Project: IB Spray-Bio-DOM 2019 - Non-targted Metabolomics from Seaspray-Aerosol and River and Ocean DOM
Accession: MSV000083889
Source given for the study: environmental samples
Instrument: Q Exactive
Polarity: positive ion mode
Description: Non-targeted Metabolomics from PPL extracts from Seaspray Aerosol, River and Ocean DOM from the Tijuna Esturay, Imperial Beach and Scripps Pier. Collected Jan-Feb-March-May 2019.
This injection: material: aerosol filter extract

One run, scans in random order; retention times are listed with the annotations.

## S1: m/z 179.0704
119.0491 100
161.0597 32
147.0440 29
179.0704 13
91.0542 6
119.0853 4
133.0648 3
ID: [M+H]+ of C10H10O3. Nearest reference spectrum Coniferyl aldehyde, COc1cc(C=CC=O)ccc1O; the fit is partial, so an isomer is as likely. Retention time: 6.05 min.
Annotated peaks: 179.0704 = C10H11O3+ precursor; 161.0597 = C10H9O2+ (loss of H2O); 147.0440 = C9H7O2+ (loss of CH4O); 133.0648 = C9H9O+ (loss of CH2O2); 119.0491 = C8H7O+ (loss of C2H4O2); 91.0542 = C7H7+ (loss of C3H4O3)

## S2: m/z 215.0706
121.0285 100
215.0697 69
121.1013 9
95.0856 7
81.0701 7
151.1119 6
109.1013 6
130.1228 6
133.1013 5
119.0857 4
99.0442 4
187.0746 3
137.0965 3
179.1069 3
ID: Likely formula C13H10O3 ([M+H]+, ion C13H11O3+). Retention time: 5.85 min.
Structure candidates for C13H10O3 [M+H]+, most likely first: Phenyl salicylate, O=C(Oc1ccccc1)c1ccccc1O 0.15; 4,4'-Dihydroxybenzophenone, O=C(c1ccc(O)cc1)c1ccc(O)cc1 0.10; 2,4'-Dihydroxybenzophenone, O=C(c1ccc(O)cc1)c1ccccc1O 0.05; not listed 0.70
Annotated peaks: 215.0697 = C13H11O3+ precursor; 121.0285 = C7H5O2+ (loss of C6H6O)

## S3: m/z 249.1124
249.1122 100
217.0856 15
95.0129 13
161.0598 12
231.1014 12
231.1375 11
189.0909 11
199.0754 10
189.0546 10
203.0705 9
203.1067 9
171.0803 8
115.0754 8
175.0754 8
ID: The ion is C14H17O4+. Retention time: 6.07 min.
Annotated peaks: 249.1122 = C14H17O4+ precursor; 231.1014 = C14H15O3+ (loss of H2O); 217.0856 = C13H13O3+ (loss of CH4O); 203.1067 = C13H15O2+ (loss of CH2O2); 203.0705 = C12H11O3+ (loss of C2H6O); 199.0754 = C13H11O2+ (loss of CH6O2); 189.0909 = C12H13O2+ (loss of C2H4O2); 189.0546 = C11H9O3+ (loss of C3H8O); 175.0754 = C11H11O2+ (loss of C3H6O2); 171.0803 = C12H11O+ (loss of C2H6O3); 161.0598 = C10H9O2+ (loss of C4H8O2); 115.0754 = C6H11O2+; 95.0129 = C5H3O2+

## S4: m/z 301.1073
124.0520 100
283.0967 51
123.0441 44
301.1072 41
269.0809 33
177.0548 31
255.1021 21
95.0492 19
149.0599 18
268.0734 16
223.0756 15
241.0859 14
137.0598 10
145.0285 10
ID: Likely formula C17H16O5 ([M+H]+, ion C17H17O5+). Retention time: 6.64 min.
Structure candidates for C17H16O5 [M+H]+, most likely first: COc1cc(C=C(C=O)Oc2ccccc2OC)ccc1O 0.42; 2,3-bis(4-hydroxy-3-methoxyphenyl)prop-2-enal, COc1cc(C=C(C=O)c2ccc(O)c(OC)c2)ccc1O 0.03; not listed 0.55
Annotated peaks: 301.1072 = C17H17O5+ precursor; 283.0967 = C17H15O4+ (loss of H2O); 269.0809 = C16H13O4+ (loss of CH4O); 268.0734 = C16H12O4+•; 255.1021 = C16H15O3+ (loss of CH2O2); 241.0859 = C15H13O3+ (loss of C2H4O2); 223.0756 = C15H11O2+ (loss of C2H6O3); 177.0548 = C10H9O3+; 149.0599 = C9H9O2+; 145.0285 = C9H5O2+; 137.0598 = C8H9O2+; 124.0520 = C7H8O2+•; 123.0441 = C7H7O2+; 95.0492 = C6H7O+

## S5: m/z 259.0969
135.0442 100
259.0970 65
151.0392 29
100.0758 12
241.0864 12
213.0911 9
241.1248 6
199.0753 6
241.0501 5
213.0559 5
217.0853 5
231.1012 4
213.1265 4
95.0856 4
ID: Likely formula C15H14O4 ([M+H]+, ion C15H15O4+). Retention time: 6.80 min.
Structure candidates for C15H14O4 [M+H]+, most likely first: Isorhapontigenin, COc1cc(C=Cc2cc(O)cc(O)c2)ccc1O 0.08; Rhapontigenin, COc1ccc(C=Cc2cc(O)cc(O)c2)cc1O 0.05; not listed 0.87
Annotated peaks: 259.0970 = C15H15O4+ precursor; 241.0864 = C15H13O3+ (loss of H2O); 217.0853 = C13H13O3+ (loss of C2H2O); 213.0911 = C14H13O2+ (loss of CH2O2); 199.0753 = C13H11O2+ (loss of C2H4O2); 151.0392 = C8H7O3+; 135.0442 = C8H7O2+

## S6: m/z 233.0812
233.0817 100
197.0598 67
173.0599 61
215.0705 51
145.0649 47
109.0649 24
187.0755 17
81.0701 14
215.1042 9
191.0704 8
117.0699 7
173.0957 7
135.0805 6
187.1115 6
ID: The ion is C13H13O4+. Retention time: 6.65 min.
Annotated peaks: 233.0817 = C13H13O4+ precursor; 215.0705 = C13H11O3+ (loss of H2O); 197.0598 = C13H9O2+ (loss of 2 H2O); 191.0704 = C11H11O3+ (loss of C2H2O); 187.0755 = C12H11O2+ (loss of CH2O2); 173.0599 = C11H9O2+ (loss of C2H4O2); 145.0649 = C10H9O+ (loss of C3H4O3); 135.0805 = C9H11O+ (loss of C4H2O3); 117.0699 = C9H9+; 109.0649 = C7H9O+; 81.0701 = C6H9+

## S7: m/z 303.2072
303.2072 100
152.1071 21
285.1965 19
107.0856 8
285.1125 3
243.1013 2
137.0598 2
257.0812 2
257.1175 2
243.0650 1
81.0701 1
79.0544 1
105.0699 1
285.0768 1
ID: Tentative composition C18H27N2O2+. Retention time: 6.76 min.
Annotated peaks: 303.2072 = C18H27N2O2+ precursor; 285.1965 = C18H25N2O+ (loss of H2O); 152.1071 = C9H14NO+; 137.0598 = C8H9O2+; 107.0856 = C8H11+; 105.0699 = C8H9+; 81.0701 = C6H9+; 79.0544 = C6H7+

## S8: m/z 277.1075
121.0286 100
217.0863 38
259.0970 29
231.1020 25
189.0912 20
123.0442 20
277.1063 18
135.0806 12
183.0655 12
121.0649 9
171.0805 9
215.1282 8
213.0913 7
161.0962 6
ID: Likely formula C15H16O5 ([M+H]+, ion C15H17O5+). Retention time: 5.83 min.
Annotated peaks: 277.1063 = C15H17O5+ precursor; 259.0970 = C15H15O4+ (loss of H2O); 231.1020 = C14H15O3+ (loss of CH2O2); 217.0863 = C13H13O3+ (loss of C2H4O2); 213.0913 = C14H13O2+ (loss of CH2O2 + H2O); 189.0912 = C12H13O2+ (loss of C3H4O3); 183.0655 = C9H11O4+ (loss of C6H6O); 171.0805 = C12H11O+; 161.0962 = C11H13O+; 135.0806 = C9H11O+; 123.0442 = C7H7O2+; 121.0649 = C8H9O+; 121.0286 = C7H5O2+

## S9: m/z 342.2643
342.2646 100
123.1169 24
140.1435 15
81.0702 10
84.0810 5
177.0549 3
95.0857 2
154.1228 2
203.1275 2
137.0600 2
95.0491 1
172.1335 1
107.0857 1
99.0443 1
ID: The ion is C19H36NO4+. Retention time: 6.45 min.
Annotated peaks: 342.2646 = C19H36NO4+ precursor; 203.1275 = C10H19O4+; 172.1335 = C9H18NO2+; 154.1228 = C9H16NO+; 140.1435 = C9H18N+; 137.0600 = C8H9O2+; 123.1169 = C9H15+; 107.0857 = C8H11+; 99.0443 = C5H7O2+; 95.0857 = C7H11+; 95.0491 = C6H7O+; 84.0810 = C5H10N+; 81.0702 = C6H9+

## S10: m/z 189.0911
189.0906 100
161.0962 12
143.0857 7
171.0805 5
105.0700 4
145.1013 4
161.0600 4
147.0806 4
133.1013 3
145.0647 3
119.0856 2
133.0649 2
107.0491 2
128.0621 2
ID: The ion is C12H13O2+. Retention time: 6.21 min.
Annotated peaks: 189.0906 = C12H13O2+ precursor; 171.0805 = C12H11O+ (loss of H2O); 161.0962 = C11H13O+ (loss of CO); 161.0600 = C10H9O2+ (loss of C2H4); 147.0806 = C10H11O+ (loss of C2H2O); 145.1013 = C11H13+ (loss of CO2); 145.0647 = C10H9O+ (loss of C2H4O); 143.0857 = C11H11+ (loss of CH2O2); 133.1013 = C10H13+ (loss of C2O2); 133.0649 = C9H9O+ (loss of C3H4O); 128.0621 = C10H8+•; 119.0856 = C9H11+ (loss of C3H2O2); 107.0491 = C7H7O+ (loss of C5H6O); 105.0700 = C8H9+ (loss of C4H4O2)

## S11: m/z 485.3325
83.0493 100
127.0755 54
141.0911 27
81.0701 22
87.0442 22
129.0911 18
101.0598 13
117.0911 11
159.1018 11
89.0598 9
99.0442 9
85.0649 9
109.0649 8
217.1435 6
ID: Likely formula C23H48O10 ([M+H]+, ion C23H49O10+). Class: Organooxygen compounds. Retention time: 6.08 min.
Annotated peaks: 217.1435 = C11H21O4+; 159.1018 = C8H15O3+; 141.0911 = C8H13O2+; 129.0911 = C7H13O2+; 127.0755 = C7H11O2+; 117.0911 = C6H13O2+; 109.0649 = C7H9O+; 101.0598 = C5H9O2+; 99.0442 = C5H7O2+; 89.0598 = C4H9O2+; 87.0442 = C4H7O2+; 85.0649 = C5H9O+; 83.0493 = C5H7O+; 81.0701 = C6H9+

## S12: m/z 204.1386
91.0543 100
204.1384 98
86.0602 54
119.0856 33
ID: The ion is C13H18NO+. Retention time: 6.69 min.
Structure candidates for C13H19NO2 [M+H-H2O]+, most likely first: 4-(1-phenylpropan-2-ylamino)butanoic acid, CC(Cc1ccccc1)NCCCC(=O)O (in silico) 0.11; not listed 0.89
Annotated peaks: 204.1384 = C13H18NO+ precursor; 119.0856 = C9H11+ (loss of C4H7NO); 91.0543 = C7H7+; 86.0602 = C4H8NO+

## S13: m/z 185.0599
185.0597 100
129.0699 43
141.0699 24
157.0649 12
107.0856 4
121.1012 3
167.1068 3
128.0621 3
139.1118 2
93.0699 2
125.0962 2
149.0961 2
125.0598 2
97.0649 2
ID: Likely formula C12H8O2 ([M+H]+, ion C12H9O2+). Retention time: 6.73 min.
Annotated peaks: 185.0597 = C12H9O2+ precursor; 157.0649 = C11H9O+ (loss of CO); 141.0699 = C11H9+ (loss of CO2); 129.0699 = C10H9+ (loss of C2O2)

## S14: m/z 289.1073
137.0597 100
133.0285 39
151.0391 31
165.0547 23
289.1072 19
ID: Likely formula C16H16O5 ([M+H]+, ion C16H17O5+). Class: Stilbenes. Retention time: 6.39 min.
Structure candidates for C16H16O5 [M+H]+, most likely first: 1,2-bis(4-hydroxy-3-methoxyphenyl)ethanone, COc1cc(CC(=O)c2ccc(O)c(OC)c2)ccc1O 0.23; COc1ccc(C(=O)Cc2ccc(O)c(OC)c2)c(O)c1 0.03; not listed 0.74
Annotated peaks: 289.1072 = C16H17O5+ precursor; 165.0547 = C9H9O3+; 151.0391 = C8H7O3+; 137.0597 = C8H9O2+; 133.0285 = C8H5O2+

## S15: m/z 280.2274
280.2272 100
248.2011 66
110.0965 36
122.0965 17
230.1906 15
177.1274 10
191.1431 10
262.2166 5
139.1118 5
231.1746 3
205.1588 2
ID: The ion is C17H30NO2+. Retention time: 6.09 min.
Annotated peaks: 280.2272 = C17H30NO2+ precursor; 262.2166 = C17H28NO+ (loss of H2O); 248.2011 = C16H26NO+ (loss of CH4O); 231.1746 = C16H23O+ (loss of CH7NO); 230.1906 = C16H24N+ (loss of CH6O2); 191.1431 = C13H19O+ (loss of C4H11NO); 177.1274 = C12H17O+; 139.1118 = C9H15O+; 122.0965 = C8H12N+; 110.0965 = C7H12N+

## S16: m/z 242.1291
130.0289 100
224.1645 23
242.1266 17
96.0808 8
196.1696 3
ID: Likely formula C14H15N3O ([M+H]+, ion C14H16N3O+). Retention time: 6.30 min.
Annotated peaks: 242.1266 = C14H16N3O+ precursor; 96.0808 = C6H10N+

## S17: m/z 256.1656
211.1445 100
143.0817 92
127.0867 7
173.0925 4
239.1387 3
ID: Tentative composition C12H22N3O3+. Retention time: 5.85 min.
Annotated peaks: 211.1445 = C11H19N2O2+ (loss of CH3NO); 143.0817 = C6H11N2O2+; 127.0867 = C6H11N2O+

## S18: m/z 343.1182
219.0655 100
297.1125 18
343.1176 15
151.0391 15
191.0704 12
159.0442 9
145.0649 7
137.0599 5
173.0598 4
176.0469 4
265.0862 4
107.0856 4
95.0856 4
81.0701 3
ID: The ion is C19H19O6+. Retention time: 6.88 min.
Annotated peaks: 343.1176 = C19H19O6+ precursor; 297.1125 = C18H17O4+ (loss of CH2O2); 265.0862 = C17H13O3+ (loss of C2H6O3); 219.0655 = C12H11O4+; 191.0704 = C11H11O3+; 173.0598 = C11H9O2+; 159.0442 = C10H7O2+; 151.0391 = C8H7O3+; 145.0649 = C10H9O+; 137.0599 = C8H9O2+

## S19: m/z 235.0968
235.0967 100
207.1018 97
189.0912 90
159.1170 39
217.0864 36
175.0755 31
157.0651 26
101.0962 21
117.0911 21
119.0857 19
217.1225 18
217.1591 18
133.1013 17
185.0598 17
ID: The ion is C13H15O4+. Retention time: 6.41 min.
Annotated peaks: 235.0967 = C13H15O4+ precursor; 217.0864 = C13H13O3+ (loss of H2O); 207.1018 = C12H15O3+ (loss of CO); 189.0912 = C12H13O2+ (loss of CH2O2); 185.0598 = C12H9O2+ (loss of CH6O2); 175.0755 = C11H11O2+ (loss of C2H4O2); 157.0651 = C11H9O+ (loss of C2H6O3); 133.1013 = C10H13+; 119.0857 = C9H11+

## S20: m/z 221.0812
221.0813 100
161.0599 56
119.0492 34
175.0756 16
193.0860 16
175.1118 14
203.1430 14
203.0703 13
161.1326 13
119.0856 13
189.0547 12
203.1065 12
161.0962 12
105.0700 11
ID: The ion is C12H13O4+. Retention time: 6.47 min.
Annotated peaks: 221.0813 = C12H13O4+ precursor; 203.0703 = C12H11O3+ (loss of H2O); 193.0860 = C11H13O3+ (loss of CO); 189.0547 = C11H9O3+ (loss of CH4O); 175.0756 = C11H11O2+ (loss of CH2O2); 161.0599 = C10H9O2+ (loss of C2H4O2); 119.0856 = C9H11+; 119.0492 = C8H7O+; 105.0700 = C8H9+

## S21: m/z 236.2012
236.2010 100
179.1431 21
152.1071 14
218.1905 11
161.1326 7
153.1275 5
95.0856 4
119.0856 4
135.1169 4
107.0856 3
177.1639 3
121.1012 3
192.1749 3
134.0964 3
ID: The ion is C15H26NO+. Retention time: 6.49 min.
Annotated peaks: 236.2010 = C15H26NO+ precursor; 218.1905 = C15H24N+ (loss of H2O); 192.1749 = C13H22N+ (loss of C2H4O); 179.1431 = C12H19O+ (loss of C3H7N); 177.1639 = C13H21+ (loss of C2H5NO); 161.1326 = C12H17+ (loss of C3H9NO); 153.1275 = C10H17O+ (loss of C5H9N); 152.1071 = C9H14NO+ (loss of C6H12); 135.1169 = C10H15+; 134.0964 = C9H12N+; 121.1012 = C9H13+; 119.0856 = C9H11+; 107.0856 = C8H11+; 95.0856 = C7H11+

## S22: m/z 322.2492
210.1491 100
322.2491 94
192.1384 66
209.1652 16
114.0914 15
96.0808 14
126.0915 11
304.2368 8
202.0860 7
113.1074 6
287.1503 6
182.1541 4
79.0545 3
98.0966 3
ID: Likely formula C18H31N3O2 ([M+H]+, ion C18H32N3O2+). Retention time: 6.24 min.
Annotated peaks: 322.2491 = C18H32N3O2+ precursor; 210.1491 = C12H20NO2+; 209.1652 = C12H21N2O+; 192.1384 = C12H18NO+; 126.0915 = C7H12NO+; 114.0914 = C6H12NO+; 113.1074 = C6H13N2+; 96.0808 = C6H10N+

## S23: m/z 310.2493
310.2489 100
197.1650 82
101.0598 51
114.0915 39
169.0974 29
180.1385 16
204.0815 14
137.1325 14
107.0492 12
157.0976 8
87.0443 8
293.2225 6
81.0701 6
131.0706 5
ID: The ion is C17H32N3O2+. Retention time: 5.95 min.
Annotated peaks: 310.2489 = C17H32N3O2+ precursor; 293.2225 = C17H29N2O2+ (loss of NH3); 197.1650 = C11H21N2O+; 180.1385 = C11H18NO+; 169.0974 = C8H13N2O2+; 157.0976 = C7H13N2O2+; 137.1325 = C10H17+; 114.0915 = C6H12NO+; 107.0492 = C7H7O+; 101.0598 = C5H9O2+; 87.0443 = C4H7O2+; 81.0701 = C6H9+
